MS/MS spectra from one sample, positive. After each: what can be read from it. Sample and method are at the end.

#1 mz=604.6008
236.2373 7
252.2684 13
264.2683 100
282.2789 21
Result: Level 3: Cer 18:1;O2/22:0 | C40H79NO3 | [M+H-H2O]+. Eluted at 1455 s.
Annotated peaks: 236.2373: C16H30N+; 252.2684: C17H34N+; 264.2683: C18H34N+; 282.2789: C18H36NO+

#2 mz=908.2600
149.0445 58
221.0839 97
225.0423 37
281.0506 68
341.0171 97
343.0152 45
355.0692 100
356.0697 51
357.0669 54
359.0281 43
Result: Unknown. Eluted at 1439 s.

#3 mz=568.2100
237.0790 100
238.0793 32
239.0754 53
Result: Not annotated. Eluted at 1049 s.

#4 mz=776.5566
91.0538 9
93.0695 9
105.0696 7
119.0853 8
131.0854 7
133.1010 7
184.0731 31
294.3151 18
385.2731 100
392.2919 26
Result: The ion is C45H79NO7P+. Estimated probability 1.00. Eluted at 1271 s.
Annotated peaks: 91.0538: C7H7+; 93.0695: C7H9+; 105.0696: C8H9+; 119.0853: C9H11+; 131.0854: C10H11+; 133.1010: C10H13+; 184.0731: C5H15NO4P+; 294.3151: C20H40N+; 385.2731: C25H37O3+

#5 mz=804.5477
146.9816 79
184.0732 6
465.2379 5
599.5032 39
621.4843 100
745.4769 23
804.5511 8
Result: C44H80NNaO8P+; most likely C44H80NO8P as [M+Na]+. No structure assigned. Class: Glycerophospholipids. Estimated probability 0.94. Eluted at 1045 s.
Annotated peaks: 146.9816: C2H5NaO4P+; 745.4769: C41H71NaO8P+ (C3H9N lost); 804.5511: precursor

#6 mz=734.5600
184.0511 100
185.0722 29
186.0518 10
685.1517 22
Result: Unknown. Eluted at 1097 s.

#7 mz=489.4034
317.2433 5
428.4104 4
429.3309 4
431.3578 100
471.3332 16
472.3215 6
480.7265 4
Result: Not annotated. Eluted at 936 s.

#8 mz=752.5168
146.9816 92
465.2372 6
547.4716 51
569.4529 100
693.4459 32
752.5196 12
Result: C40H76NNaO8P+; most likely C40H76NO8P as [M+Na]+. No structure assigned. Class: Glycerophospholipids. Estimated probability 0.99. Eluted at 989 s.
Annotated peaks: 146.9816: C2H5NaO4P+; 465.2372: C23H39NaO6P+; 693.4459: C37H67NaO8P+ (C3H9N lost); 752.5196: precursor

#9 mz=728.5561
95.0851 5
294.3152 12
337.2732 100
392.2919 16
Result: The ion is C41H79NO7P+. Estimated probability 1.00. Eluted at 1308 s.
Annotated peaks: 95.0851: C7H11+; 294.3152: C20H40N+; 337.2732: C21H37O3+

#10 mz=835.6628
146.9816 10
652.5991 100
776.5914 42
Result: Lipid SM 42:2;O2 (C47H93N2O6P, [M+Na]+); chains and positions are not fixed. Estimated probability 0.95. Eluted at 1388 s.
Annotated peaks: 146.9816: C2H5NaO4P+; 776.5914: C44H84NNaO6P+ (C3H9N lost)

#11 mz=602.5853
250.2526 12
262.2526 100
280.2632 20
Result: The ion is C40H76NO2+. Estimated probability 1.00. Eluted at 1408 s.
Annotated peaks: 250.2526: C17H32N+; 262.2526: C18H32N+; 280.2632: C18H34NO+

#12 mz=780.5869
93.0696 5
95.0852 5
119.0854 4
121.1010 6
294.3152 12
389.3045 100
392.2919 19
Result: The ion is C45H83NO7P+. Estimated probability 1.00. Eluted at 1353 s.
Annotated peaks: 93.0696: C7H9+; 95.0852: C7H11+; 119.0854: C9H11+; 121.1010: C9H13+; 294.3152: C20H40N+; 389.3045: C25H41O3+

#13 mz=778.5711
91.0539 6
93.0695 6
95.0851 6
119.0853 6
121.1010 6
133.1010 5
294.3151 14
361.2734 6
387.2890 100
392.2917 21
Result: The ion is C45H81NO7P+. Estimated probability 1.00. Eluted at 1301 s.
Annotated peaks: 91.0539: C7H7+; 93.0695: C7H9+; 95.0851: C7H11+; 119.0853: C9H11+; 121.1010: C9H13+; 133.1010: C10H13+; 294.3151: C20H40N+; 361.2734: C23H37O3+; 387.2890: C25H39O3+; 392.2917: C20H43NO4P+

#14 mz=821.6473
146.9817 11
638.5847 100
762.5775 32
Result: C46H91N2NaO6P+; most likely C46H91N2O6P as [M+Na]+. No structure assigned. Estimated probability 0.99. Eluted at 1355 s.
Annotated peaks: 146.9817: C2H5NaO4P+; 762.5775: C43H82NNaO6P+ (C3H9N lost)

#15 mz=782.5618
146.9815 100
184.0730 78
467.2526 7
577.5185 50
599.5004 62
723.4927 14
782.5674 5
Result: Lipid PC 34:1 (C42H82NO8P, [M+Na]+); chains and positions are not fixed. Estimated probability 0.97. Eluted at 1215 s.
Annotated peaks: 146.9815: C2H5NaO4P+; 467.2526: C23H41NaO6P+; 723.4927: C39H73NaO8P+ (C3H9N lost); 782.5674: precursor

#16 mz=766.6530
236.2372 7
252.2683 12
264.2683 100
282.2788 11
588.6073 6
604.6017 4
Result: C46H88NO7+; most likely C46H89NO8 as [M+H-H2O]+. No structure assigned. Class: Sphingolipids. Estimated probability 0.99. Eluted at 1401 s.
Annotated peaks: 236.2372: C16H30N+; 252.2683: C17H34N+; 264.2683: C18H34N+; 282.2788: C18H36NO+; 588.6073: C40H78NO+; 604.6017: C40H78NO2+

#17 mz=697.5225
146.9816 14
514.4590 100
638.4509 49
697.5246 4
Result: Lipid SM 32:1;O2 (C37H75N2O6P, [M+Na]+); chains and positions are not fixed. Estimated probability 0.97. Eluted at 937 s.
Annotated peaks: 146.9816: C2H5NaO4P+; 638.4509: C34H66NNaO6P+ (C3H9N lost); 697.5246: precursor

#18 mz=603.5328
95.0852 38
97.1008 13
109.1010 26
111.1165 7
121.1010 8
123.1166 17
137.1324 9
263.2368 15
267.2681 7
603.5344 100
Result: C39H71O4+; most likely C39H72O5 as [M+H-H2O]+. No structure assigned. Estimated probability 0.92. Eluted at 1257 s.
Annotated peaks: 95.0852: C7H11+; 97.1008: C7H13+; 109.1010: C8H13+; 111.1165: C8H15+; 121.1010: C9H13+; 123.1166: C9H15+; 137.1324: C10H17+; 263.2368: C18H31O+; 267.2681: C18H35O+; 603.5344: precursor

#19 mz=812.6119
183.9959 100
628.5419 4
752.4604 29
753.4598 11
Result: No annotation. Eluted at 1299 s.

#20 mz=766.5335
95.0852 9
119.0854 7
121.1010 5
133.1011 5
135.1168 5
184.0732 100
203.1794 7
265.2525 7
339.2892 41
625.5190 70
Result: The ion is C43H77NO8P+. Estimated probability 1.00. Eluted at 1141 s.
Annotated peaks: 95.0852: C7H11+; 119.0854: C9H11+; 121.1010: C9H13+; 133.1011: C10H13+; 135.1168: C10H15+; 184.0732: C5H15NO4P+; 203.1794: C15H23+; 265.2525: C18H33O+; 339.2892: C21H39O3+; 625.5190: C41H69O4+

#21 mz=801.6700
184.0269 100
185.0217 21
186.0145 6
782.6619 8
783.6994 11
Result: Unknown. Eluted at 1344 s.

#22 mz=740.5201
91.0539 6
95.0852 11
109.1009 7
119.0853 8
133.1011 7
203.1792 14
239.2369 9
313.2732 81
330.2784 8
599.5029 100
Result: Fragments are those of a phosphatidylethanolamine. Mass fits PE 36:4, C41H74NO8P, as [M+H]+. Eluted at 1131 s.
Annotated peaks: 91.0539: C7H7+; 95.0852: C7H11+; 109.1009: C8H13+; 119.0853: C9H11+; 133.1011: C10H13+; 203.1792: C15H23+; 239.2369: C16H31O+; 313.2732: C19H37O3+; 330.2784: C22H36NO+; 599.5029: C39H67O4+

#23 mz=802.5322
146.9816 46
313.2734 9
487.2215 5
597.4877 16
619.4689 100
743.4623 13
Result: C44H78NNaO8P+; most likely C44H78NO8P as [M+Na]+. No structure assigned. Estimated probability 0.99. Eluted at 1022 s.
Annotated peaks: 146.9816: C2H5NaO4P+; 313.2734: C19H37O3+; 487.2215: C25H37NaO6P+; 743.4623: C41H69NaO8P+ (C3H9N lost)

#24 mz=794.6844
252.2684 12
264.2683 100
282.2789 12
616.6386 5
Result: C48H92NO7+; most likely C48H93NO8 as [M+H-H2O]+. No structure assigned. Estimated probability 0.99. Eluted at 1453 s.
Annotated peaks: 252.2684: C17H34N+; 264.2683: C18H34N+; 282.2789: C18H36NO+; 616.6386: C42H82NO+

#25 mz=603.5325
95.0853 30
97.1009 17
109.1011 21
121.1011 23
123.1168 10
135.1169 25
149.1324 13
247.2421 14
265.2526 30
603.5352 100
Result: The ion is C39H71O4+. Estimated probability 1.00. Eluted at 1387 s.
Annotated peaks: 95.0853: C7H11+; 97.1009: C7H13+; 109.1011: C8H13+; 121.1011: C9H13+; 123.1168: C9H15+; 135.1169: C10H15+; 149.1324: C11H17+; 247.2421: C18H31+; 265.2526: C18H33O+; 603.5352: precursor

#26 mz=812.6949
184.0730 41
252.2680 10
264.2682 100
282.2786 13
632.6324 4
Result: Level 3: HexCer 18:1;O2/24:0 | C48H93NO8 | [M+H]+. Eluted at 1453 s.
Annotated peaks: 252.2680: C17H34N+; 264.2682: C18H34N+; 282.2786: C18H36NO+; 632.6324: C42H82NO2+

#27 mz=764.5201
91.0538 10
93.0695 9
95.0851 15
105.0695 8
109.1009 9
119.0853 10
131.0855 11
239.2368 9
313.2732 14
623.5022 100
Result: PE 38:6, C43H74NO8P, [M+H]+; phosphatidylethanolamine by its class-specific fragments. Only the total of carbons and double bonds is known. Eluted at 1105 s.
Annotated peaks: 91.0538: C7H7+; 93.0695: C7H9+; 95.0851: C7H11+; 105.0695: C8H9+; 109.1009: C8H13+; 119.0853: C9H11+; 131.0855: C10H11+; 239.2368: C16H31O+; 313.2732: C19H37O3+; 623.5022: C41H67O4+

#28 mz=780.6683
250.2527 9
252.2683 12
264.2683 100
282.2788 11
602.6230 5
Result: C47H90NO7+; most likely C47H91NO8 as [M+H-H2O]+. No structure assigned. Class: Sphingolipids. Estimated probability 0.99. Eluted at 1428 s.
Annotated peaks: 250.2527: C17H32N+; 252.2683: C17H34N+; 264.2683: C18H34N+; 282.2788: C18H36NO+; 602.6230: C41H80NO+

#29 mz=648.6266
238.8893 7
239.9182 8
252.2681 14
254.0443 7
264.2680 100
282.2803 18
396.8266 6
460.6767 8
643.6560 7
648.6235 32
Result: Lipid: Cer 18:1;O2/24:1 (C42H81NO3, [M+H]+). Eluted at 1455 s.
Annotated peaks: 252.2681: C17H34N+; 264.2680: C18H34N+; 648.6235: precursor

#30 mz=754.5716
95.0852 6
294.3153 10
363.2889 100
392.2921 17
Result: The ion is C43H81NO7P+. Class: Glycerophospholipids. Estimated probability 1.00. Eluted at 1329 s.
Annotated peaks: 95.0852: C7H11+; 294.3153: C20H40N+; 363.2889: C23H39O3+

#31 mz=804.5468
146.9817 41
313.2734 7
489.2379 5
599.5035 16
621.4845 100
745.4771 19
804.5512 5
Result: C44H80NNaO8P+; most likely C44H80NO8P as [M+Na]+. No structure assigned. Estimated probability 0.95. Eluted at 1101 s.
Annotated peaks: 146.9817: C2H5NaO4P+; 313.2734: C19H37O3+; 489.2379: C25H39NaO6P+; 599.5035: C39H67O4+; 745.4771: C41H71NaO8P+ (C3H9N lost); 804.5512: precursor

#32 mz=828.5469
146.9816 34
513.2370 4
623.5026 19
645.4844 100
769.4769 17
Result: C46H80NNaO8P+; most likely C46H80NO8P as [M+Na]+. No structure assigned. Estimated probability 0.98. Eluted at 1071 s.
Annotated peaks: 146.9816: C2H5NaO4P+; 513.2370: C27H39NaO6P+; 769.4769: C43H71NaO8P+ (C3H9N lost)

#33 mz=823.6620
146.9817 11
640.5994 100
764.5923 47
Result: C46H93N2NaO6P+; most likely C46H93N2O6P as [M+Na]+. No structure assigned. Estimated probability 0.92. Eluted at 1411 s.
Annotated peaks: 146.9817: C2H5NaO4P+; 764.5923: C43H84NNaO6P+ (C3H9N lost)

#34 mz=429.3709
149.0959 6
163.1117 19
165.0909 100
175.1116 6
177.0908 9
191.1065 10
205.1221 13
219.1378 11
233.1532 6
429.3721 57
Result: The ion is C29H49O2+. Estimated probability 0.98. Eluted at 941 s.
Annotated peaks: 149.0959: C10H13O+; 163.1117: C11H15O+; 165.0909: C10H13O2+; 175.1116: C12H15O+; 177.0908: C11H13O2+; 191.1065: C12H15O2+; 205.1221: C13H17O2+; 219.1378: C14H19O2+; 233.1532: C15H21O2+; 429.3721: precursor

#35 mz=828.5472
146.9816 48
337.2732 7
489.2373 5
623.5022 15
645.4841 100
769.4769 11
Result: C46H80NNaO8P+; most likely C46H80NO8P as [M+Na]+. No structure assigned. Class: Glycerophospholipids. Estimated probability 0.99. Eluted at 1023 s.
Annotated peaks: 146.9816: C2H5NaO4P+; 337.2732: C21H37O3+; 769.4769: C43H71NaO8P+ (C3H9N lost)

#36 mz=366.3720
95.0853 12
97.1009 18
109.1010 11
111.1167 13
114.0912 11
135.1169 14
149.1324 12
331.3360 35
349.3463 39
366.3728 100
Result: C24H48NO+; most likely C24H47NO as [M+H]+. No structure assigned. Estimated probability 0.98. Eluted at 969 s.
Annotated peaks: 95.0853: C7H11+; 97.1009: C7H13+; 109.1010: C8H13+; 111.1167: C8H15+; 114.0912: C6H12NO+; 135.1169: C10H15+; 149.1324: C11H17+; 331.3360: C24H43+ (H2O + NH3 lost); 349.3463: C24H45O+ (NH3 lost); 366.3728: precursor

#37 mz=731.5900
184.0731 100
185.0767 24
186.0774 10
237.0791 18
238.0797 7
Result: Not annotated. Eluted at 1099 s.

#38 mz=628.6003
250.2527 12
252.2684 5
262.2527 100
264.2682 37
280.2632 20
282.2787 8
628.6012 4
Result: ceramide; Cer 42:3;O2; C42H79NO3; [M+H-H2O]+. Only the total of carbons and double bonds is known. Eluted at 1406 s.
Annotated peaks: 250.2527: C17H32N+; 252.2684: C17H34N+; 262.2527: C18H32N+; 264.2682: C18H34N+; 280.2632: C18H34NO+; 282.2787: C18H36NO+; 628.6012: precursor

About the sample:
Species: Homo sapiens
MS platform: LTQ Velos ETD
Material: blood plasma
Method: LC-MS/MS lipidomics, positive mode
Clinical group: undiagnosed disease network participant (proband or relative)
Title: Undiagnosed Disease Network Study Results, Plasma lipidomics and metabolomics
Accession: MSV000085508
